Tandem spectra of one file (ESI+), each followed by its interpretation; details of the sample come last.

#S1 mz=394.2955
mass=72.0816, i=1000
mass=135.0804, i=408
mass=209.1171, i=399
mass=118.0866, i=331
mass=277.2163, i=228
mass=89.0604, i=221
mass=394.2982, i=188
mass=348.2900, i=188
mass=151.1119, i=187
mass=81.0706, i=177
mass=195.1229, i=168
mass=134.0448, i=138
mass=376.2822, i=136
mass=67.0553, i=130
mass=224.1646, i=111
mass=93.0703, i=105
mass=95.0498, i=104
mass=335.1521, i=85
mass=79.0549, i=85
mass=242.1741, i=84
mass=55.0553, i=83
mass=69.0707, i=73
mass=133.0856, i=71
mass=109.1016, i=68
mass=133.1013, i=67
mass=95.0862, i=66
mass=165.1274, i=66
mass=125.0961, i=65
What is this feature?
The ion is C23H40NO4+. Observed at 278 s.
Peak assignments: m/z 55.0553 C4H7+; m/z 67.0553 C5H7+; m/z 69.0707 C5H9+; m/z 72.0816 C4H10N+; m/z 79.0549 C6H7+; m/z 81.0706 C6H9+; m/z 93.0703 C7H9+; m/z 95.0498 C6H7O+; m/z 95.0862 C7H11+; m/z 109.1016 C8H13+; m/z 118.0866 C5H12NO2+; m/z 125.0961 C8H13O+; m/z 133.1013 C10H13+; m/z 134.0448 C4H8NO4+; m/z 135.0804 C9H11O+; m/z 151.1119 C10H15O+; m/z 165.1274 C11H17O+; m/z 209.1171 C12H17O3+; m/z 224.1646 C13H22NO2+; m/z 242.1741 C13H24NO3+; m/z 277.2163 C18H29O2+; m/z 348.2900 C22H38NO2+ (CH2O2 lost); m/z 394.2982 C23H40NO4+ precursor

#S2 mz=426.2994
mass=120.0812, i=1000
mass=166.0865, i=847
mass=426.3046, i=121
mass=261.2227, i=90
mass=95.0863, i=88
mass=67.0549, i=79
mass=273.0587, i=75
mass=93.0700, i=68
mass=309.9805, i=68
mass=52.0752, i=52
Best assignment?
Level 3: C27H39NO3 | [M+H]+ | FA 18:3 amide of phenylalanine or isomer. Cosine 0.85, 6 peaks. Observed at 278 s.
Peak assignments: m/z 67.0549 C5H7+; m/z 93.0700 C7H9+; m/z 95.0863 C7H11+; m/z 120.0812 C8H10N+; m/z 166.0865 C9H12NO2+; m/z 261.2227 C18H29O+; m/z 426.3046 C27H40NO3+ precursor

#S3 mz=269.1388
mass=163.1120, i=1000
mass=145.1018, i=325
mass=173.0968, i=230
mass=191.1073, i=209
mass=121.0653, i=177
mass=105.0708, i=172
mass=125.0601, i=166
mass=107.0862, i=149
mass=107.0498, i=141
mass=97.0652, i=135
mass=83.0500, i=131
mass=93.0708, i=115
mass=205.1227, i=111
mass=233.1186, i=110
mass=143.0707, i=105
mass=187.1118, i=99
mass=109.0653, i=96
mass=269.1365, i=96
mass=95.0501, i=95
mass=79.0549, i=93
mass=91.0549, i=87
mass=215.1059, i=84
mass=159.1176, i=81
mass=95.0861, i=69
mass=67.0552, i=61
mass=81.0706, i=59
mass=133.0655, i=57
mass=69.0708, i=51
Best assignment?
The ion is C14H21O5+. Observed at 107 s.
Peak assignments: m/z 67.0552 C5H7+; m/z 69.0708 C5H9+; m/z 79.0549 C6H7+; m/z 81.0706 C6H9+; m/z 83.0500 C5H7O+; m/z 91.0549 C7H7+; m/z 93.0708 C7H9+; m/z 95.0501 C6H7O+; m/z 95.0861 C7H11+; m/z 97.0652 C6H9O+; m/z 105.0708 C8H9+; m/z 107.0498 C7H7O+; m/z 107.0862 C8H11+; m/z 109.0653 C7H9O+; m/z 121.0653 C8H9O+; m/z 125.0601 C7H9O2+; m/z 133.0655 C9H9O+; m/z 143.0707 C7H11O3+; m/z 145.1018 C11H13+; m/z 159.1176 C12H15+; m/z 163.1120 C11H15O+; m/z 173.0968 C12H13O+ (C2H8O4 lost); m/z 187.1118 C13H15O+ (CH6O4 lost); m/z 191.1073 C12H15O2+ (C2H6O3 lost); m/z 205.1227 C13H17O2+ (CH2O2 + H2O lost); m/z 215.1059 C14H15O2+ (3 H2O lost); m/z 233.1186 C14H17O3+ (2 H2O lost); m/z 269.1365 C14H21O5+ precursor

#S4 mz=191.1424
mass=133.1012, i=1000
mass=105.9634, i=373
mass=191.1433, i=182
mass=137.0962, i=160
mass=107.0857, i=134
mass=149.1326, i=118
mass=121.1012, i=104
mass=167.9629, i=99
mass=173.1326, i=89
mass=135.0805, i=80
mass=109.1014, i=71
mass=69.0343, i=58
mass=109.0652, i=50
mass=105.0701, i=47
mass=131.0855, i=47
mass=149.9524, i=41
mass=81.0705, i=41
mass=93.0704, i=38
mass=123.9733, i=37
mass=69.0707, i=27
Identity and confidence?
The ion is C13H19O+. Observed at 133 s.
Peak assignments: m/z 69.0343 C4H5O+; m/z 81.0705 C6H9+; m/z 105.0701 C8H9+ (C5H10O lost); m/z 107.0857 C8H11+ (C5H8O lost); m/z 109.0652 C7H9O+ (C6H10 lost); m/z 109.1014 C8H13+ (C5H6O lost); m/z 121.1012 C9H13+ (C4H6O lost); m/z 131.0855 C10H11+ (C3H8O lost); m/z 133.1012 C10H13+ (C3H6O lost); m/z 135.0805 C9H11O+ (C4H8 lost); m/z 137.0962 C9H13O+ (C4H6 lost); m/z 149.1326 C11H17+ (C2H2O lost); m/z 173.1326 C13H17+ (H2O lost); m/z 191.1433 C13H19O+ precursor
Candidates, with the chance of each: CC1=CC(=O)CC(C)(C)C1C=CC(C)O as [M+H-H2O]+, p=4%; 4-(2,6,6-Trimethylcyclohexa-1,3-dienyl)but-3-en-2-one, CC(=O)C=CC1=C(C)C=CCC1(C)C as [M+H]+, p=4%; CC(=O)C=CC1C(C)=CCC(O)C1(C)C as [M+H-H2O]+, p=4%; Megastigmatrienone, C=CC=CC1C(C)=CC(=O)CC1(C)C as [M+H]+, p=3%; something else, p=85%

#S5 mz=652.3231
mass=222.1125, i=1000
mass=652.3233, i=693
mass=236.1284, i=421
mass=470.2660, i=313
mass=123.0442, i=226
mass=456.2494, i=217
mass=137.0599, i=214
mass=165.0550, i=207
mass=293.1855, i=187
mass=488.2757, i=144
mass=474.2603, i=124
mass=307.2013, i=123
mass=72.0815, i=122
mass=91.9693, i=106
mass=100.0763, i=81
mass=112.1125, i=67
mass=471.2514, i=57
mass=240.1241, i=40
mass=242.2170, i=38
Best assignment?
Ion C35H46N3O9+, likely [M+H]+ of C35H45N3O9; structure open. Observed at 112 s.
Peak assignments: m/z 72.0815 C4H10N+; m/z 100.0763 C5H10NO+; m/z 112.1125 C7H14N+; m/z 123.0442 C7H7O2+; m/z 137.0599 C8H9O2+; m/z 165.0550 C9H9O3+; m/z 222.1125 C12H16NO3+; m/z 236.1284 C13H18NO3+; m/z 240.1241 C12H18NO4+; m/z 293.1855 C16H25N2O3+; m/z 307.2013 C17H27N2O3+; m/z 456.2494 C25H34N3O5+; m/z 470.2660 C26H36N3O5+; m/z 474.2603 C25H36N3O6+; m/z 488.2757 C26H38N3O6+; m/z 652.3233 C35H46N3O9+ precursor
Candidates for C35H45N3O9 [M+H]+, with the chance of each: COc1cc(CCC(=O)NCCCCN(CCCNC(=O)CCc2ccc(O)c(O)c2)C(=O)CCc2ccc(O)c(O)c2)ccc1O (in silico), p=5%; O=C(CCc1ccc(O)c(O)c1)NCCCCN(CCCNC(=O)CCc1ccc(O)c(O)c1)C(=O)CCCc1ccc(O)c(O)c1 (in silico), p=4%; COc1cc(CCC(=O)N(CCCCNC(=O)CCc2ccc(O)c(O)c2)CCCNC(=O)CCc2ccc(O)c(O)c2)ccc1O (in silico), p=3%; COc1cc(CCC(=O)NCCCN(CCCCNC(=O)CCc2ccc(O)c(O)c2)C(=O)CCc2ccc(O)c(O)c2)ccc1O (in silico), p=3%; something else, p=85%

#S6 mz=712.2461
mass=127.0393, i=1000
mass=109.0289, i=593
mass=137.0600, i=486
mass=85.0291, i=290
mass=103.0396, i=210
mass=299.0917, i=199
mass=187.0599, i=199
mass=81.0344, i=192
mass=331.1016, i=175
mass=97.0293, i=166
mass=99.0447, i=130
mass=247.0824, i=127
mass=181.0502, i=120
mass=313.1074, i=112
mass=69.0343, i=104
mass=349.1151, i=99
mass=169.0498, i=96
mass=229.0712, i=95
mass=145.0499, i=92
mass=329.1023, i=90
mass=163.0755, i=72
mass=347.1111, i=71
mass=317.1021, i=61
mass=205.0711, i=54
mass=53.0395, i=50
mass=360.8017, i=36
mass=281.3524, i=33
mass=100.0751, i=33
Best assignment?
Ion C32H42NO17+, likely [M+NH4]+ of C32H38O17; structure open. Observed at 114 s.
Peak assignments: m/z 53.0395 C4H5+; m/z 69.0343 C4H5O+; m/z 81.0344 C5H5O+; m/z 85.0291 C4H5O2+; m/z 97.0293 C5H5O2+; m/z 99.0447 C5H7O2+; m/z 103.0396 C4H7O3+; m/z 109.0289 C6H5O2+; m/z 127.0393 C6H7O3+; m/z 137.0600 C8H9O2+; m/z 145.0499 C6H9O4+; m/z 163.0755 C10H11O2+; m/z 169.0498 C8H9O4+; m/z 181.0502 C9H9O4+; m/z 187.0599 C8H11O5+; m/z 205.0711 C8H13O6+; m/z 229.0712 C10H13O6+; m/z 247.0824 C10H15O7+; m/z 299.0917 C17H15O5+; m/z 313.1074 C18H17O5+; m/z 317.1021 C17H17O6+; m/z 329.1023 C18H17O6+; m/z 331.1016 C14H19O9+; m/z 349.1151 C14H21O10+

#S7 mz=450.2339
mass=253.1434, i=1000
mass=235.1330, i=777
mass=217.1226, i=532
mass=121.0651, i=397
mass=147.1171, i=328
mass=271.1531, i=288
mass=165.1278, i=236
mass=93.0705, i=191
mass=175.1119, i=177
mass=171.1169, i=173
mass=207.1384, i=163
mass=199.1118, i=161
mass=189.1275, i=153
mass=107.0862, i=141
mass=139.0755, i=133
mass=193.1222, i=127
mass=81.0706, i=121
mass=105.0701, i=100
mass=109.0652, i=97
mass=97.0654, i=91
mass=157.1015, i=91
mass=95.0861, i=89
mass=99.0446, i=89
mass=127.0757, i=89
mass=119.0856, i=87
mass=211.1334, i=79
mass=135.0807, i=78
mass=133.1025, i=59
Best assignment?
Level 3: related to the [M+NH4]+ ion of Atractyloside A, CC(C)(OC1OC(CO)C(O)C(O)C1O)C1CCC(O)(CO)C2CC(=O)C(C)(O)C2C1, with -CH4 (-16.0313 Da). That gives C20H32O10 ([M+NH4]+). The formula is firmer than the structure. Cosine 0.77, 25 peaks. Observed at 113 s.
Peak assignments: m/z 81.0706 C6H9+; m/z 93.0705 C7H9+; m/z 95.0861 C7H11+; m/z 97.0654 C6H9O+; m/z 105.0701 C8H9+; m/z 107.0862 C8H11+; m/z 109.0652 C7H9O+; m/z 119.0856 C9H11+; m/z 121.0651 C8H9O+; m/z 133.1025 C10H13+; m/z 135.0807 C9H11O+; m/z 147.1171 C11H15+; m/z 157.1015 C12H13+; m/z 171.1169 C13H15+; m/z 175.1119 C12H15O+; m/z 189.1275 C13H17O+; m/z 199.1118 C14H15O+; m/z 207.1384 C13H19O2+; m/z 217.1226 C14H17O2+; m/z 235.1330 C14H19O3+; m/z 253.1434 C14H21O4+

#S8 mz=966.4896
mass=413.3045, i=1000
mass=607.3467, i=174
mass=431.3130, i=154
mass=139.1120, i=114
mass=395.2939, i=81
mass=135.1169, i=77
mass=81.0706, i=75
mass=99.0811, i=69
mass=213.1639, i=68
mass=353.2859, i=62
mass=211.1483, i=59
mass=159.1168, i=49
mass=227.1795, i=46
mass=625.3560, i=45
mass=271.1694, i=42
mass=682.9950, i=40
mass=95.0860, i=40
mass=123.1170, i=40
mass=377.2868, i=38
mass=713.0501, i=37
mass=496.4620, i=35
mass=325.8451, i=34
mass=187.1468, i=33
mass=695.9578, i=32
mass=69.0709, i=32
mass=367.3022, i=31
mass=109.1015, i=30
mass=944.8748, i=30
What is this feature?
Ion C45H76NO21+, likely [M+NH4]+ of C45H72O21; structure open. Observed at 134 s.
Peak assignments: m/z 81.0706 C6H9+; m/z 99.0811 C6H11O+; m/z 135.1169 C10H15+; m/z 139.1120 C9H15O+; m/z 159.1168 C12H15+; m/z 211.1483 C16H19+; m/z 213.1639 C16H21+; m/z 227.1795 C17H23+; m/z 271.1694 C18H23O2+; m/z 353.2859 C25H37O+; m/z 395.2939 C27H39O2+; m/z 413.3045 C27H41O3+; m/z 607.3467 C33H51O10+; m/z 625.3560 C33H53O11+

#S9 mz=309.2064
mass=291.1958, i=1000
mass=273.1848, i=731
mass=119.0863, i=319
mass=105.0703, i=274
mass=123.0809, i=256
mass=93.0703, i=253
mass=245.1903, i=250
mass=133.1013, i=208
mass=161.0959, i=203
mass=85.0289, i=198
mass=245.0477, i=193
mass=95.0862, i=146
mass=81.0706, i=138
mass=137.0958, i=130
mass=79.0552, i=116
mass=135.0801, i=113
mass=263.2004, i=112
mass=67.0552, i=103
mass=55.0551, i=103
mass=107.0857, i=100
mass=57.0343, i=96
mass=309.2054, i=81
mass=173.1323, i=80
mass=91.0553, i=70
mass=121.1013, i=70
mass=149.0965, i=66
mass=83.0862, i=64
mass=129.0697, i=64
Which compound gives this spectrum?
The ion is C18H29O4+. Observed at 163 s.
Peak assignments: m/z 55.0551 C4H7+; m/z 57.0343 C3H5O+; m/z 67.0552 C5H7+; m/z 79.0552 C6H7+; m/z 81.0706 C6H9+; m/z 83.0862 C6H11+; m/z 85.0289 C4H5O2+; m/z 91.0553 C7H7+; m/z 93.0703 C7H9+; m/z 95.0862 C7H11+; m/z 105.0703 C8H9+; m/z 107.0857 C8H11+; m/z 119.0863 C9H11+; m/z 121.1013 C9H13+; m/z 123.0809 C8H11O+; m/z 129.0697 C10H9+; m/z 133.1013 C10H13+; m/z 135.0801 C9H11O+; m/z 137.0958 C9H13O+; m/z 149.0965 C10H13O+; m/z 161.0959 C11H13O+; m/z 173.1323 C13H17+; m/z 245.1903 C17H25O+ (CH2O2 + H2O lost); m/z 263.2004 C17H27O2+ (CH2O2 lost); m/z 273.1848 C18H25O2+ (2 H2O lost); m/z 291.1958 C18H27O3+ (H2O lost); m/z 309.2054 C18H29O4+ precursor

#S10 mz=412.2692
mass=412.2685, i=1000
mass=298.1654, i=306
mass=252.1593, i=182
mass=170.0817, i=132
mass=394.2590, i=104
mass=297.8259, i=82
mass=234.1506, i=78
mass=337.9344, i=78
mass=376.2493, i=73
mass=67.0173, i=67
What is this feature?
Tentative composition C22H38NO6+. Observed at 120 s.
Peak assignments: m/z 67.0173 C4H3O+; m/z 170.0817 C8H12NO3+; m/z 234.1506 C14H20NO2+; m/z 252.1593 C14H22NO3+; m/z 298.1654 C15H24NO5+; m/z 376.2493 C22H34NO4+ (2 H2O lost); m/z 394.2590 C22H36NO5+ (H2O lost); m/z 412.2685 C22H38NO6+ precursor

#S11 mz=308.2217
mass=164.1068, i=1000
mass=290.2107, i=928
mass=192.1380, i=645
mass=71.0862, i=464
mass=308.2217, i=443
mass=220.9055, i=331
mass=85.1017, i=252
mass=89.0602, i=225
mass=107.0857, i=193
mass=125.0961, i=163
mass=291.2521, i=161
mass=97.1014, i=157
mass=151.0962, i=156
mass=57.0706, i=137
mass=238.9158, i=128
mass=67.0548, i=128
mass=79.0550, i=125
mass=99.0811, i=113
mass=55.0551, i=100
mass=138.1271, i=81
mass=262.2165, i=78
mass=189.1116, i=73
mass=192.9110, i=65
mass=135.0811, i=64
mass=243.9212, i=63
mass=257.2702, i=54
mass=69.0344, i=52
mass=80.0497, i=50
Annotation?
The ion is C18H30NO3+. Observed at 254 s.
Peak assignments: m/z 55.0551 C4H7+; m/z 57.0706 C4H9+; m/z 67.0548 C5H7+; m/z 69.0344 C4H5O+; m/z 71.0862 C5H11+; m/z 79.0550 C6H7+; m/z 80.0497 C5H6N+; m/z 85.1017 C6H13+; m/z 97.1014 C7H13+; m/z 99.0811 C6H11O+; m/z 107.0857 C8H11+; m/z 125.0961 C8H13O+; m/z 135.0811 C9H11O+; m/z 138.1271 C9H16N+; m/z 164.1068 C10H14NO+; m/z 192.1380 C12H18NO+; m/z 262.2165 C17H28NO+ (CH2O2 lost); m/z 290.2107 C18H28NO2+ (H2O lost); m/z 308.2217 C18H30NO3+ precursor

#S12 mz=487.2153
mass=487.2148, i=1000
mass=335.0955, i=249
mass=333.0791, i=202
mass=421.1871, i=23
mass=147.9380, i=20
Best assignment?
The ion is C21H36NaO11+. Likely class: Fatty Acyls. Observed at 108 s.
Peak assignments: m/z 333.0791 C11H18NaO10+; m/z 335.0955 C11H20NaO10+; m/z 487.2148 C21H36NaO11+ precursor
Candidates for C21H36O11 [M+Na]+, with the chance of each: C=CC(C)(CCC=C(C)CO)OC1OC(COC2OCC(O)C(O)C2O)C(O)C(O)C1O, p=33%; C=CC(C)(CCC=C(C)CO)OC1OC(COC2OCC(O)(CO)C2O)C(O)C(O)C1O, p=11%; something else, p=56%

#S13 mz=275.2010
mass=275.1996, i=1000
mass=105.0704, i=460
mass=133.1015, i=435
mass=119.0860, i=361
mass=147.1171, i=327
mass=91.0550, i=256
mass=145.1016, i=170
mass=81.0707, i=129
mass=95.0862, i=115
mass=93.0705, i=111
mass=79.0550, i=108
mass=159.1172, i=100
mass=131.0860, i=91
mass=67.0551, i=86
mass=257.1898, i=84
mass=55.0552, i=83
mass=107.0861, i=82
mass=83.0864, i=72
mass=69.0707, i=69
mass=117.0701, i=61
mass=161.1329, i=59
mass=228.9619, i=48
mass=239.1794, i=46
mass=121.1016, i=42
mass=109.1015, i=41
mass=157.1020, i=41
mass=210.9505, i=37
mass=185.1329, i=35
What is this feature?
The ion is C18H27O2+. Observed at 180 s.
Peak assignments: m/z 55.0552 C4H7+; m/z 67.0551 C5H7+; m/z 69.0707 C5H9+; m/z 79.0550 C6H7+; m/z 81.0707 C6H9+; m/z 83.0864 C6H11+; m/z 91.0550 C7H7+; m/z 93.0705 C7H9+; m/z 95.0862 C7H11+; m/z 105.0704 C8H9+; m/z 107.0861 C8H11+; m/z 109.1015 C8H13+; m/z 117.0701 C9H9+; m/z 119.0860 C9H11+; m/z 121.1016 C9H13+; m/z 131.0860 C10H11+; m/z 133.1015 C10H13+; m/z 145.1016 C11H13+; m/z 147.1171 C11H15+; m/z 157.1020 C12H13+; m/z 159.1172 C12H15+; m/z 161.1329 C12H17+; m/z 185.1329 C14H17+ (C4H10O2 lost); m/z 239.1794 C18H23+ (2 H2O lost); m/z 257.1898 C18H25O+ (H2O lost); m/z 275.1996 C18H27O2+ precursor

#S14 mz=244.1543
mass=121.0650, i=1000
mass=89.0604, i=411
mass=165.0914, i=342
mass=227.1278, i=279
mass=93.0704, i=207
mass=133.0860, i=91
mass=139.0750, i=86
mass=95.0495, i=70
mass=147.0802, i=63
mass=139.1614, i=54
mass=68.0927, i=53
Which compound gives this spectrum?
The ion is C12H22NO4+. Observed at 121 s.
Peak assignments: m/z 89.0604 C4H9O2+; m/z 93.0704 C7H9+; m/z 95.0495 C6H7O+; m/z 121.0650 C8H9O+; m/z 133.0860 C6H13O3+; m/z 139.0750 C8H11O2+; m/z 147.0802 C10H11O+ (C2H11NO3 lost); m/z 165.0914 C10H13O2+ (C2H9NO2 lost); m/z 227.1278 C12H19O4+ (NH3 lost)

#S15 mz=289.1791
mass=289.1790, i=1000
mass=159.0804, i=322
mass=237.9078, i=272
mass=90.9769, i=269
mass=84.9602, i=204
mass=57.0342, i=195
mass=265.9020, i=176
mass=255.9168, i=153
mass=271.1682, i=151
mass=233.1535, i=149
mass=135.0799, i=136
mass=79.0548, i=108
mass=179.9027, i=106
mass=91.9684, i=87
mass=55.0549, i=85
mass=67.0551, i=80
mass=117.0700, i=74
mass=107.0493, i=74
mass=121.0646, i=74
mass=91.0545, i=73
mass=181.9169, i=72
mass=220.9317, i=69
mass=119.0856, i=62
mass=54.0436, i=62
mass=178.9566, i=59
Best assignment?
The ion is C18H25O3+. Observed at 199 s.
Peak assignments: m/z 55.0549 C4H7+; m/z 57.0342 C3H5O+; m/z 67.0551 C5H7+; m/z 79.0548 C6H7+; m/z 91.0545 C7H7+; m/z 107.0493 C7H7O+; m/z 117.0700 C9H9+; m/z 119.0856 C9H11+; m/z 121.0646 C8H9O+; m/z 135.0799 C9H11O+; m/z 159.0804 C11H11O+; m/z 233.1535 C15H21O2+ (C3H4O lost); m/z 271.1682 C18H23O2+ (H2O lost); m/z 289.1790 C18H25O3+ precursor
Candidates for C18H24O3 [M+H]+, with the chance of each: 7alpha-hydroxy-17beta-estradiol, CC12CCC3c4ccc(O)cc4CC(O)C3C1CCC2O, p=6%; 11beta-hydroxy-17beta-estradiol, CC12CC(O)C3c4ccc(O)cc4CCC3C1CCC2O, p=5%; CC12CC(O)C3c4cc(O)ccc4CCC3C1CCC2O, p=4%; something else, p=85%

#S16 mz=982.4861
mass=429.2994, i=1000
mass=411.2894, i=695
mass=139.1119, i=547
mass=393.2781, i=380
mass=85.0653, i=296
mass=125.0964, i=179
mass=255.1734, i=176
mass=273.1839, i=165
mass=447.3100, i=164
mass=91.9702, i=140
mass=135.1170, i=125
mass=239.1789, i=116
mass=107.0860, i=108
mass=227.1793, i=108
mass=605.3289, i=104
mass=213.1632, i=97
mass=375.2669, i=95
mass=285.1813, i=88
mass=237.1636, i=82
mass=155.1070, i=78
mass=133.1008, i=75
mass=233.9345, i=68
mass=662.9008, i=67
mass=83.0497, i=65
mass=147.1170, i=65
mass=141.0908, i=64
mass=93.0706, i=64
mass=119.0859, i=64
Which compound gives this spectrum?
Ion C45H76NO22+, likely [M+NH4]+ of C45H72O22; structure open. Likely class: Steroids and steroid derivatives. Observed at 126 s.
Peak assignments: m/z 83.0497 C5H7O+; m/z 85.0653 C5H9O+; m/z 93.0706 C7H9+; m/z 107.0860 C8H11+; m/z 119.0859 C9H11+; m/z 125.0964 C8H13O+; m/z 133.1008 C10H13+; m/z 135.1170 C10H15+; m/z 139.1119 C9H15O+; m/z 141.0908 C8H13O2+; m/z 147.1170 C11H15+; m/z 155.1070 C9H15O2+; m/z 213.1632 C16H21+; m/z 227.1793 C17H23+; m/z 237.1636 C18H21+; m/z 239.1789 C18H23+; m/z 255.1734 C18H23O+; m/z 273.1839 C18H25O2+; m/z 375.2669 C27H35O+; m/z 393.2781 C27H37O2+; m/z 411.2894 C27H39O3+; m/z 429.2994 C27H41O4+; m/z 447.3100 C27H43O5+

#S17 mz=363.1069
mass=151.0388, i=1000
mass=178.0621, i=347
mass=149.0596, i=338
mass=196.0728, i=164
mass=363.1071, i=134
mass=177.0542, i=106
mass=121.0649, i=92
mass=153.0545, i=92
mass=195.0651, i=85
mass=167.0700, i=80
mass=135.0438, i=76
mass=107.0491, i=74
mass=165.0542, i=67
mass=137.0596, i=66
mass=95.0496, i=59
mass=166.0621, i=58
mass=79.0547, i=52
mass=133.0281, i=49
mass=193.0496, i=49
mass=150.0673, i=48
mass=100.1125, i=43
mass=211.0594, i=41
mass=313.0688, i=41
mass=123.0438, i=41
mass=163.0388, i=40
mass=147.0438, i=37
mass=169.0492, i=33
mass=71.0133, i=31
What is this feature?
Ion C18H19O8+, likely [M+H]+ of C18H18O8; structure open. Observed at 93 s.
Peak assignments: m/z 79.0547 C6H7+; m/z 95.0496 C6H7O+; m/z 107.0491 C7H7O+; m/z 121.0649 C8H9O+; m/z 123.0438 C7H7O2+; m/z 133.0281 C8H5O2+; m/z 135.0438 C8H7O2+; m/z 137.0596 C8H9O2+; m/z 149.0596 C9H9O2+; m/z 151.0388 C8H7O3+; m/z 153.0545 C8H9O3+; m/z 163.0388 C9H7O3+; m/z 165.0542 C9H9O3+; m/z 167.0700 C9H11O3+; m/z 177.0542 C10H9O3+; m/z 178.0621 C10H10O3+•; m/z 193.0496 C10H9O4+; m/z 195.0651 C10H11O4+; m/z 196.0728 C10H12O4+•; m/z 211.0594 C10H11O5+; m/z 363.1071 C18H19O8+ precursor
Candidates for C18H18O8 [M+H]+, with the chance of each: COc1cc(C(=O)C(CO)Oc2ccc(C(=O)O)cc2OC)ccc1O (in silico), p=18%; something else, p=82%

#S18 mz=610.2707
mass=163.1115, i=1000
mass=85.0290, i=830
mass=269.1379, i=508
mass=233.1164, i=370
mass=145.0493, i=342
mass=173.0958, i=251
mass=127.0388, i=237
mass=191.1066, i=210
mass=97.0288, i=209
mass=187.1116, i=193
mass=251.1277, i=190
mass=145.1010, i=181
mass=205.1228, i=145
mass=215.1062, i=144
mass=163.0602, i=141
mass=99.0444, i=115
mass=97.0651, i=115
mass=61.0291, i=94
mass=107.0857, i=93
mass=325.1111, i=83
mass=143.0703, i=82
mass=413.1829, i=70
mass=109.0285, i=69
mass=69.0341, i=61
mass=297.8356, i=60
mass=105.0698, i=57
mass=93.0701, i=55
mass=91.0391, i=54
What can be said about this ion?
Ion C26H44NO15+, likely [M+NH4]+ of C26H40O15; structure open. Observed at 100 s.
Peak assignments: m/z 61.0291 C2H5O2+; m/z 69.0341 C4H5O+; m/z 85.0290 C4H5O2+; m/z 91.0391 C3H7O3+; m/z 93.0701 C7H9+; m/z 97.0288 C5H5O2+; m/z 97.0651 C6H9O+; m/z 99.0444 C5H7O2+; m/z 105.0698 C8H9+; m/z 107.0857 C8H11+; m/z 109.0285 C6H5O2+; m/z 127.0388 C6H7O3+; m/z 143.0703 C7H11O3+; m/z 145.0493 C6H9O4+; m/z 145.1010 C11H13+; m/z 163.0602 C6H11O5+; m/z 163.1115 C11H15O+; m/z 173.0958 C12H13O+; m/z 187.1116 C13H15O+; m/z 191.1066 C12H15O2+; m/z 205.1228 C13H17O2+; m/z 215.1062 C14H15O2+; m/z 233.1164 C14H17O3+; m/z 251.1277 C14H19O4+; m/z 269.1379 C14H21O5+; m/z 413.1829 C20H29O9+

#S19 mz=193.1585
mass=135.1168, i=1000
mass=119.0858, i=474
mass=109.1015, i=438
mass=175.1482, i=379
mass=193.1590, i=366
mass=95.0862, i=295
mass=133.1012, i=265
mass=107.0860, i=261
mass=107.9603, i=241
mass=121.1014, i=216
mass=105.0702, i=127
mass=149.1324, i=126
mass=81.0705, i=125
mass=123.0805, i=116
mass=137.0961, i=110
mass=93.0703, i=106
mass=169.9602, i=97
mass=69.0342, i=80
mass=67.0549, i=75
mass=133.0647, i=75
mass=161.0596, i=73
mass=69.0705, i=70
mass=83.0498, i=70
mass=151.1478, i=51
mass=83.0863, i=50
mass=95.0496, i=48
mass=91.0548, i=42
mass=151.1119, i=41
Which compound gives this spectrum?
The ion is C13H21O+. Observed at 133 s.
Peak assignments: m/z 67.0549 C5H7+; m/z 69.0342 C4H5O+; m/z 69.0705 C5H9+; m/z 81.0705 C6H9+; m/z 83.0498 C5H7O+; m/z 83.0863 C6H11+; m/z 91.0548 C7H7+; m/z 93.0703 C7H9+; m/z 95.0496 C6H7O+ (C7H14 lost); m/z 95.0862 C7H11+ (C6H10O lost); m/z 105.0702 C8H9+ (C5H12O lost); m/z 107.0860 C8H11+ (C5H10O lost); m/z 109.1015 C8H13+ (C5H8O lost); m/z 119.0858 C9H11+ (C4H10O lost); m/z 121.1014 C9H13+ (C4H8O lost); m/z 123.0805 C8H11O+ (C5H10 lost); m/z 133.1012 C10H13+ (C3H8O lost); m/z 135.1168 C10H15+ (C3H6O lost); m/z 137.0961 C9H13O+ (C4H8 lost); m/z 149.1324 C11H17+ (C2H4O lost); m/z 151.1119 C10H15O+ (C3H6 lost); m/z 151.1478 C11H19+ (C2H2O lost); m/z 175.1482 C13H19+ (H2O lost); m/z 193.1590 C13H21O+ precursor

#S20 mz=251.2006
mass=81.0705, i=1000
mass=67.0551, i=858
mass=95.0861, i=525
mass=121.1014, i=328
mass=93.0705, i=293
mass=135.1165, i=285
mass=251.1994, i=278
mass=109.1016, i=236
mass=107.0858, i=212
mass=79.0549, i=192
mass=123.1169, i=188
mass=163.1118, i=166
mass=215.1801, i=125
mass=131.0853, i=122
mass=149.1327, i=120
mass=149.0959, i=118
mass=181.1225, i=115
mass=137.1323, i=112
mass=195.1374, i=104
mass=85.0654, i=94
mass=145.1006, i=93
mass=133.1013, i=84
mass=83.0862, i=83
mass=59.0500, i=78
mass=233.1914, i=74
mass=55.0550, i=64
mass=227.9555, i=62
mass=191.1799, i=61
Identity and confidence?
The ion is C16H27O2+. Observed at 239 s.
Peak assignments: m/z 55.0550 C4H7+; m/z 59.0500 C3H7O+; m/z 67.0551 C5H7+; m/z 79.0549 C6H7+; m/z 81.0705 C6H9+; m/z 83.0862 C6H11+; m/z 85.0654 C5H9O+; m/z 93.0705 C7H9+; m/z 95.0861 C7H11+; m/z 107.0858 C8H11+; m/z 109.1016 C8H13+; m/z 121.1014 C9H13+; m/z 123.1169 C9H15+; m/z 131.0853 C10H11+; m/z 133.1013 C10H13+; m/z 135.1165 C10H15+; m/z 137.1323 C10H17+; m/z 149.0959 C10H13O+; m/z 149.1327 C11H17+; m/z 163.1118 C11H15O+ (C5H12O lost); m/z 181.1225 C11H17O2+ (C5H10 lost); m/z 191.1799 C14H23+ (C2H4O2 lost); m/z 195.1374 C12H19O2+ (C4H8 lost); m/z 215.1801 C16H23+ (2 H2O lost); m/z 233.1914 C16H25O+ (H2O lost); m/z 251.1994 C16H27O2+ precursor

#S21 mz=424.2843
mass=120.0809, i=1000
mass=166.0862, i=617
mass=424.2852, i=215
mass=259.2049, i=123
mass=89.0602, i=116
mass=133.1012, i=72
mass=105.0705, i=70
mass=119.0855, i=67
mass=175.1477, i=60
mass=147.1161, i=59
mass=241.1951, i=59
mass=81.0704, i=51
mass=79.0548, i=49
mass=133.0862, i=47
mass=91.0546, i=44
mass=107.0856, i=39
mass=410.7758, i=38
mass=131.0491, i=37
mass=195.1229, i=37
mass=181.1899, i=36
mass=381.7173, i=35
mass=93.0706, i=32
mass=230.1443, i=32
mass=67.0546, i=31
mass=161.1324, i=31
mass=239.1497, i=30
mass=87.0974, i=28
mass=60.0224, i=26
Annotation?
Ion C27H38NO3+, likely [M+H]+ of C27H37NO3; structure open. Observed at 262 s.
Peak assignments: m/z 79.0548 C6H7+; m/z 81.0704 C6H9+; m/z 91.0546 C7H7+; m/z 105.0705 C8H9+; m/z 119.0855 C9H11+; m/z 120.0809 C8H10N+; m/z 133.1012 C10H13+; m/z 166.0862 C9H12NO2+; m/z 175.1477 C13H19+; m/z 241.1951 C18H25+; m/z 259.2049 C18H27O+; m/z 424.2852 C27H38NO3+ precursor

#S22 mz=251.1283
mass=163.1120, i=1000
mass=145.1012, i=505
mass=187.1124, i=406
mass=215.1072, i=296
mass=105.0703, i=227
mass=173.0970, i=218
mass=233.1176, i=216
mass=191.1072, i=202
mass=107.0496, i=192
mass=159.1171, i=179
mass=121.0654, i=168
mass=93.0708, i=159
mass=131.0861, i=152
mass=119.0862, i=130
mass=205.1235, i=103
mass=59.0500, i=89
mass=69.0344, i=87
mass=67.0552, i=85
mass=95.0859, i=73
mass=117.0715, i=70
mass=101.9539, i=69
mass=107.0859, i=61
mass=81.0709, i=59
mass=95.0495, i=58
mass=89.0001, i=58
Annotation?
The ion is C14H19O4+. Observed at 106 s.
Peak assignments: m/z 59.0500 C3H7O+; m/z 67.0552 C5H7+; m/z 69.0344 C4H5O+; m/z 81.0709 C6H9+; m/z 93.0708 C7H9+; m/z 95.0495 C6H7O+; m/z 95.0859 C7H11+; m/z 105.0703 C8H9+; m/z 107.0496 C7H7O+; m/z 107.0859 C8H11+; m/z 119.0862 C9H11+; m/z 121.0654 C8H9O+; m/z 131.0861 C10H11+; m/z 145.1012 C11H13+; m/z 159.1171 C12H15+ (C2H4O4 lost); m/z 163.1120 C11H15O+ (C3H4O3 lost); m/z 173.0970 C12H13O+ (C2H6O3 lost); m/z 187.1124 C13H15O+ (CH2O2 + H2O lost); m/z 191.1072 C12H15O2+ (C2H4O2 lost); m/z 205.1235 C13H17O2+ (CH2O2 lost); m/z 215.1072 C14H15O2+ (2 H2O lost); m/z 233.1176 C14H17O3+ (H2O lost)

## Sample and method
Source: Solanum tuberosum
Acquired on: Orbitrap
Run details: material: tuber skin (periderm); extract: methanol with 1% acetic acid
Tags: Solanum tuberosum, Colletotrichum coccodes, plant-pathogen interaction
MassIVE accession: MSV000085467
